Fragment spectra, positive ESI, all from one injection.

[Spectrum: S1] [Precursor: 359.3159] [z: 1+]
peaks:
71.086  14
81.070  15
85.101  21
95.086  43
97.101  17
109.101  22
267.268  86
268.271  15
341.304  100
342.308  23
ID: C21H42O4, [M+H]+: MG 18:0 or an isomer (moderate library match). Retention 932 s.
Peak assignments: 71.086 C5H11+ | 81.070 C6H9+ | 85.101 C6H13+ | 95.086 C7H11+ | 97.101 C7H13+ | 109.101 C8H13+ | 267.268 C18H35O+ | 341.304 C21H41O3+

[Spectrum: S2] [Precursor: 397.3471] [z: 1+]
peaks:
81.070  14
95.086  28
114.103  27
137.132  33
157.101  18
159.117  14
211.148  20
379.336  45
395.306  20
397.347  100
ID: Ion formula C28H45O+; adduct and structure open. Class: Steroids and steroid derivatives. Confidence 1.00. Retention 975 s.
Peak assignments: 81.070 C6H9+ | 95.086 C7H11+ | 157.101 C12H13+ | 159.117 C12H15+ | 211.148 C16H19+ | 379.336 C28H43+ | 397.347 precursor

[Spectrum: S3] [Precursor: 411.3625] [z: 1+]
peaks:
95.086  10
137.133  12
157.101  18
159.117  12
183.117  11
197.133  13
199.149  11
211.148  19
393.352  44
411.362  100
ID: Ion formula C29H47O+; adduct and structure open. Class: Steroids and steroid derivatives. Confidence 0.99. Retention 1011 s.
Peak assignments: 95.086 C7H11+ | 157.101 C12H13+ | 159.117 C12H15+ | 183.117 C14H15+ | 197.133 C15H17+ | 199.149 C15H19+ | 211.148 C16H19+ | 393.352 C29H45+ | 411.362 precursor

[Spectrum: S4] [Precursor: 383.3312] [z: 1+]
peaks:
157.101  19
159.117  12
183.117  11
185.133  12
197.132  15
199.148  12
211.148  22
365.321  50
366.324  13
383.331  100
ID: Ion formula C27H43O+; adduct and structure open. Confidence 1.00. Retention 944 s.
Peak assignments: 157.101 C12H13+ | 159.117 C12H15+ | 183.117 C14H15+ | 185.133 C14H17+ | 197.132 C15H17+ | 199.148 C15H19+ | 211.148 C16H19+ | 365.321 C27H41+ | 383.331 precursor
Structure candidates, most likely first: CC(C)CCCC(C)C1CC=C2C3=C(CCC21C)C1(C)CCC(O)CC1=CC3 as [M+H]+ 8% | CC(C)CCCC(C)C1CCC2C3C(O)C=C4CC(O)CCC4(C)C3CC(O)C12C as [M+H-2H2O]+ 6% | not listed 86%

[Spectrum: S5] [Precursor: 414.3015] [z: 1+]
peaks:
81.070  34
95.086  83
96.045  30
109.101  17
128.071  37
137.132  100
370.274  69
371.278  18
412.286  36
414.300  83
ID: Ion formula C26H40NO3+; adduct and structure open. Confidence 0.95. Retention 917 s.
Peak assignments: 81.070 C6H9+ | 95.086 C7H11+ | 96.045 C5H6NO+ | 109.101 C8H13+ | 128.071 C6H10NO2+ | 370.274 C24H36NO2+ | 414.300 precursor

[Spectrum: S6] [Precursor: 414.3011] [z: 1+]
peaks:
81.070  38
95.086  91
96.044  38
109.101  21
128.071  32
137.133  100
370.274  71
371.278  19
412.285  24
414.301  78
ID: Ion formula C26H40NO3+; adduct and structure open. Confidence 0.95. Retention 915 s.
Peak assignments: 81.070 C6H9+ | 95.086 C7H11+ | 96.044 C5H6NO+ | 109.101 C8H13+ | 128.071 C6H10NO2+ | 370.274 C24H36NO2+ | 414.301 precursor

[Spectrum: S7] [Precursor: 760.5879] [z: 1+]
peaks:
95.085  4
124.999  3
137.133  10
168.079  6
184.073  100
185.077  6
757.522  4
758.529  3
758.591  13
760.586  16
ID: Level 3: PC 34:1 | C42H82NO8P | [M+H]+. Retention 1061 s.
Peak assignments: 95.085 C7H11+ | 168.079 C5H15NO3P+ | 184.073 C5H15NO4P+ | 760.586 precursor

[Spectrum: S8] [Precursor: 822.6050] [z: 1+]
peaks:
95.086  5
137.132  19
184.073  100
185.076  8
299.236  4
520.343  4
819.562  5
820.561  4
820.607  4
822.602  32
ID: Tentative composition C47H85NO8P+. Retention 1046 s.
Peak assignments: 95.086 C7H11+ | 184.073 C5H15NO4P+ | 822.602 precursor

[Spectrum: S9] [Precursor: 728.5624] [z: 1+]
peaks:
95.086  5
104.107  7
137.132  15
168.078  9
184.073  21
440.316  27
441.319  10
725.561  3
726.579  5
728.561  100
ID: Precursor ion composition C41H79NO7P+; no structure assigned. Retention 1063 s.
Peak assignments: 95.086 C7H11+ | 104.107 C5H14NO+ | 168.078 C5H15NO3P+ | 184.073 C5H15NO4P+ | 440.316 C21H47NO6P+ | 728.561 precursor

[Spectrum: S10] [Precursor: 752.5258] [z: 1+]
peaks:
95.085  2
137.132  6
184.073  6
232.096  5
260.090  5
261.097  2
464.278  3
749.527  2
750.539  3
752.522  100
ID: Fragments are those of a phosphatidylcholine. Mass fits PC 34:5, C42H74NO8P, as [M+H]+. Retention 970 s.
Peak assignments: 95.085 C7H11+ | 184.073 C5H15NO4P+ | 464.278 C22H43NO7P+ | 752.522 precursor

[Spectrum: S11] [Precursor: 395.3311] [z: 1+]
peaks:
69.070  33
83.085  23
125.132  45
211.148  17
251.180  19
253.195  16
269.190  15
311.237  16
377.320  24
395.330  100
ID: Ion formula C28H43O+; adduct and structure open. Confidence 0.90. Retention 946 s.
Peak assignments: 69.070 C5H9+ | 83.085 C6H11+ | 125.132 C9H17+ | 211.148 C16H19+ | 251.180 C19H23+ | 253.195 C19H25+ | 269.190 C19H25O+ | 311.237 C22H31O+ | 377.320 C28H41+ | 395.330 precursor
Structure candidates, most likely first: CC(C)C(C)C=CC(C)C1CCC2C3=CC=C4CC(O)C=CC4(C)C3CCC21C as [M+H]+ 12% | Cerevisterol, CC(C)C(C)C=CC(C)C1CCC2C3=CC(O)C4(O)CC(O)CCC4(C)C3CCC21C as [M+H-2H2O]+ 8% | CC(C)=C(C)C=CC(C)C1CCC2C3=CC=C4CC(O)CCC4(C)C3CCC21C as [M+H]+ 5% | CC(C=CC(C)C1CCC2C3=CC=C4CCCCC4(C)C3=CCC21C)C(C)CO as [M+H]+ 5% | CC(C)C(C)C=CC(C)C1CC=C2C3=C(CCC21C)C1(C)CCC(O)CC1=CC3 as [M+H]+ 4% | not listed 66%

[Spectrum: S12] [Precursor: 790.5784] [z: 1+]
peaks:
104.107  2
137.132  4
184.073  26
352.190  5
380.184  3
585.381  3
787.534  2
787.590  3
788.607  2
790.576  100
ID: [M+H]+ of PC O-38:7, C46H80NO7P (rule-based lipid annotation). Only the total of carbons and double bonds is known. Retention 1040 s.
Peak assignments: 104.107 C5H14NO+ | 184.073 C5H15NO4P+ | 790.576 precursor

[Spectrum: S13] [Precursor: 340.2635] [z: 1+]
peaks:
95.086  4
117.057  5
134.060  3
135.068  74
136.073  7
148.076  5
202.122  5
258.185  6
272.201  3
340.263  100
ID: Likely formula C23H33NO ([M+H]+, ion C23H34NO+). Class: Prenol lipids. Confidence 0.92. Retention 956 s.
Peak assignments: 95.086 C7H11+ | 134.060 C8H8NO+ | 148.076 C9H10NO+ | 202.122 C13H16NO+ | 258.185 C17H24NO+ | 340.263 precursor

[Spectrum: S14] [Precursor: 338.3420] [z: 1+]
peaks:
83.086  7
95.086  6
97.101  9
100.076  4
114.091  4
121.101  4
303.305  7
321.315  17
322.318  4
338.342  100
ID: Likely formula C22H43NO ([M+H]+, ion C22H44NO+). Class: Fatty Acyls. Confidence 0.98. Retention 1009 s.
Peak assignments: 83.086 C6H11+ | 95.086 C7H11+ | 97.101 C7H13+ | 100.076 C5H10NO+ | 114.091 C6H12NO+ | 303.305 C22H39+ | 321.315 C22H41O+ | 338.342 precursor

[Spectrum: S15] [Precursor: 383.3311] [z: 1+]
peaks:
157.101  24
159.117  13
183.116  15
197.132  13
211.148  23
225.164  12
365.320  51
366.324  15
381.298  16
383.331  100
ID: Ion formula C27H43O+; adduct and structure open. Class: Steroids and steroid derivatives. Confidence 1.00. Retention 941 s.
Peak assignments: 157.101 C12H13+ | 159.117 C12H15+ | 183.116 C14H15+ | 197.132 C15H17+ | 211.148 C16H19+ | 225.164 C17H21+ | 365.320 C27H41+ | 383.331 precursor
Structure candidates, most likely first: CC(C)CCCC(C)C1CC=C2C3=C(CCC21C)C1(C)CCC(O)CC1=CC3 as [M+H]+ 8% | CC(C)CCCC(C)C1CCC2C3C(O)C=C4CC(O)CCC4(C)C3CC(O)C12C as [M+H-2H2O]+ 6% | not listed 86%

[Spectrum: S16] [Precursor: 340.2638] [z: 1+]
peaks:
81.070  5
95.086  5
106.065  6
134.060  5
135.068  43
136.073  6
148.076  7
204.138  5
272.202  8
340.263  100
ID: Likely formula C23H33NO ([M+H]+, ion C23H34NO+). Confidence 0.91. Retention 950 s.
Peak assignments: 81.070 C6H9+ | 95.086 C7H11+ | 106.065 C7H8N+ | 134.060 C8H8NO+ | 148.076 C9H10NO+ | 204.138 C13H18NO+ | 272.202 C18H26NO+ | 340.263 precursor

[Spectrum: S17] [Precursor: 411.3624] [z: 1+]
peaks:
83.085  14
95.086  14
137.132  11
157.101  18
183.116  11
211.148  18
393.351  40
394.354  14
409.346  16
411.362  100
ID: Ion formula C29H47O+; adduct and structure open. Confidence 0.99. Retention 1010 s.
Peak assignments: 83.085 C6H11+ | 95.086 C7H11+ | 157.101 C12H13+ | 183.116 C14H15+ | 211.148 C16H19+ | 393.351 C29H45+ | 411.362 precursor

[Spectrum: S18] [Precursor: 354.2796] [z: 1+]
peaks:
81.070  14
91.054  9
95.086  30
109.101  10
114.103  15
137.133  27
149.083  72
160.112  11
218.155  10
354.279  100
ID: Tentative composition C24H36NO+. Confidence 0.64. Retention 1004 s.
Peak assignments: 81.070 C6H9+ | 91.054 C7H7+ | 95.086 C7H11+ | 109.101 C8H13+ | 160.112 C11H14N+ | 218.155 C14H20NO+ | 354.279 precursor

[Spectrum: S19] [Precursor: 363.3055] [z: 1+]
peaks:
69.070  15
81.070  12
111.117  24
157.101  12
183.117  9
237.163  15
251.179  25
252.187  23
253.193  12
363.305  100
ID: Ion formula C27H39+; adduct and structure open. Class: Steroids and steroid derivatives. Confidence 0.95. Retention 1049 s.
Peak assignments: 69.070 C5H9+ | 81.070 C6H9+ | 111.117 C8H15+ | 157.101 C12H13+ | 183.117 C14H15+ | 237.163 C18H21+ | 251.179 C19H23+ | 253.193 C19H25+ | 363.305 precursor

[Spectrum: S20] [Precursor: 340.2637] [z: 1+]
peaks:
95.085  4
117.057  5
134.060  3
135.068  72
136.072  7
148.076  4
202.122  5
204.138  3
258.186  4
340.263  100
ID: Likely formula C23H33NO ([M+H]+, ion C23H34NO+). Class: Prenol lipids. Confidence 0.92. Retention 960 s.
Peak assignments: 95.085 C7H11+ | 134.060 C8H8NO+ | 148.076 C9H10NO+ | 202.122 C13H16NO+ | 204.138 C13H18NO+ | 258.186 C17H24NO+ | 340.263 precursor

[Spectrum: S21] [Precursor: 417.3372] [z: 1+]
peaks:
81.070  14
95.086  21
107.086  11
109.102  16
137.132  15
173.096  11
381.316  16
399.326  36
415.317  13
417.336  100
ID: Ion formula C27H45O3+; adduct and structure open. Class: Steroids and steroid derivatives. Confidence 1.00. Retention 963 s.
Peak assignments: 81.070 C6H9+ | 95.086 C7H11+ | 107.086 C8H11+ | 109.102 C8H13+ | 173.096 C12H13O+ | 381.316 C27H41O+ | 399.326 C27H43O2+ | 417.336 precursor

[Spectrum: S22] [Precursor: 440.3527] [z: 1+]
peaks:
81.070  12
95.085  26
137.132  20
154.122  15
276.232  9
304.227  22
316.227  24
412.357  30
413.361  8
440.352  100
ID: Ion formula C29H46NO2+; adduct and structure open. Confidence 0.95. Retention 948 s.
Peak assignments: 81.070 C6H9+ | 95.085 C7H11+ | 154.122 C9H16NO+ | 276.232 C18H30NO+ | 304.227 C19H30NO2+ | 316.227 C20H30NO2+ | 412.357 C28H46NO+ | 440.352 precursor

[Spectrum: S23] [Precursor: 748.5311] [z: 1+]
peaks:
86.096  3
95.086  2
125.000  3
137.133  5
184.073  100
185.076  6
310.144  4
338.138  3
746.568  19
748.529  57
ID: Tentative composition C43H75NO7P+. Class: Glycerophospholipids. Confidence 0.86. Retention 991 s.
Peak assignments: 184.073 C5H15NO4P+ | 748.529 precursor

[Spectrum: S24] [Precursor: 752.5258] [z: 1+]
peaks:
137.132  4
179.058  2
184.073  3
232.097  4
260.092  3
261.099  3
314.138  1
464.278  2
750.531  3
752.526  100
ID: Lipid: PC 34:5 (C42H74NO8P, [M+H]+). Retention 967 s.
Peak assignments: 184.073 C5H15NO4P+ | 232.097 C13H14NO3+ | 260.092 C14H14NO4+ | 464.278 C22H43NO7P+ | 752.526 precursor

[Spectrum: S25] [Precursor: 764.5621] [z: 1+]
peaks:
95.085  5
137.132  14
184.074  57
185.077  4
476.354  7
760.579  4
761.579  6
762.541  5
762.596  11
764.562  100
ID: ether phosphatidylcholine; PC O-36:6; C44H78NO7P; [M+H]+. Retention 1034 s.
Peak assignments: 95.085 C7H11+ | 184.074 C5H15NO4P+ | 764.562 precursor

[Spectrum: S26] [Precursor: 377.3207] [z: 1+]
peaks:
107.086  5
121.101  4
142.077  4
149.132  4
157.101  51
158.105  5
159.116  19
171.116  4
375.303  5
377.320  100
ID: Ion formula C28H41+; adduct and structure open. Confidence 0.92. Retention 942 s.
Peak assignments: 107.086 C8H11+ | 149.132 C11H17+ | 157.101 C12H13+ | 159.116 C12H15+ | 171.116 C13H15+ | 377.320 precursor

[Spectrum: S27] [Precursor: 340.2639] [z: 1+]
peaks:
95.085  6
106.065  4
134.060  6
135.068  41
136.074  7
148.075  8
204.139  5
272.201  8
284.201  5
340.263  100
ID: Likely formula C23H33NO ([M+H]+, ion C23H34NO+). Confidence 0.91. Retention 948 s.
Peak assignments: 95.085 C7H11+ | 106.065 C7H8N+ | 134.060 C8H8NO+ | 148.075 C9H10NO+ | 204.139 C13H18NO+ | 272.201 C18H26NO+ | 284.201 C19H26NO+ | 340.263 precursor

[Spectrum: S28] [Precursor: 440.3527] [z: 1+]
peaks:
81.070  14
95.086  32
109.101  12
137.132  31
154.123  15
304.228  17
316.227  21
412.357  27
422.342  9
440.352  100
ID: Ion formula C29H46NO2+; adduct and structure open. Confidence 0.95. Retention 946 s.
Peak assignments: 81.070 C6H9+ | 95.086 C7H11+ | 109.101 C8H13+ | 154.123 C9H16NO+ | 304.228 C19H30NO2+ | 316.227 C20H30NO2+ | 412.357 C28H46NO+ | 422.342 C29H44NO+ | 440.352 precursor

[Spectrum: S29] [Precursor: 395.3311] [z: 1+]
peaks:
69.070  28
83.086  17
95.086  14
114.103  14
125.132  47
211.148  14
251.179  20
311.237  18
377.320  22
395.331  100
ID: Ion formula C28H43O+; adduct and structure open. Class: Steroids and steroid derivatives. Confidence 1.00. Retention 945 s.
Peak assignments: 69.070 C5H9+ | 83.086 C6H11+ | 95.086 C7H11+ | 125.132 C9H17+ | 211.148 C16H19+ | 251.179 C19H23+ | 311.237 C22H31O+ | 377.320 C28H41+ | 395.331 precursor

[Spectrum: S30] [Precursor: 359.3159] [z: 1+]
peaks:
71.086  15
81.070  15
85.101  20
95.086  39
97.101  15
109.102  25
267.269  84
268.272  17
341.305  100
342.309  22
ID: [M+H]+ of C21H42O4. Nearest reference: MG 18:0; the fit is partial. Class: monoacylglycerol. Retention 936 s.
Peak assignments: 71.086 C5H11+ | 81.070 C6H9+ | 85.101 C6H13+ | 95.086 C7H11+ | 97.101 C7H13+ | 109.102 C8H13+ | 267.269 C18H35O+ | 341.305 C21H41O3+

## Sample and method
Organism: Dictyonella (sponge)
Method: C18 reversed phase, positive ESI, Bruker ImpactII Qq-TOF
Material: frozen sponge tissue
Extract: dichloromethane-methanol (1:1)
Setting: Solomon Islands
Study: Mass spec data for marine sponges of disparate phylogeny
Tags: Marine sponge, Natural products
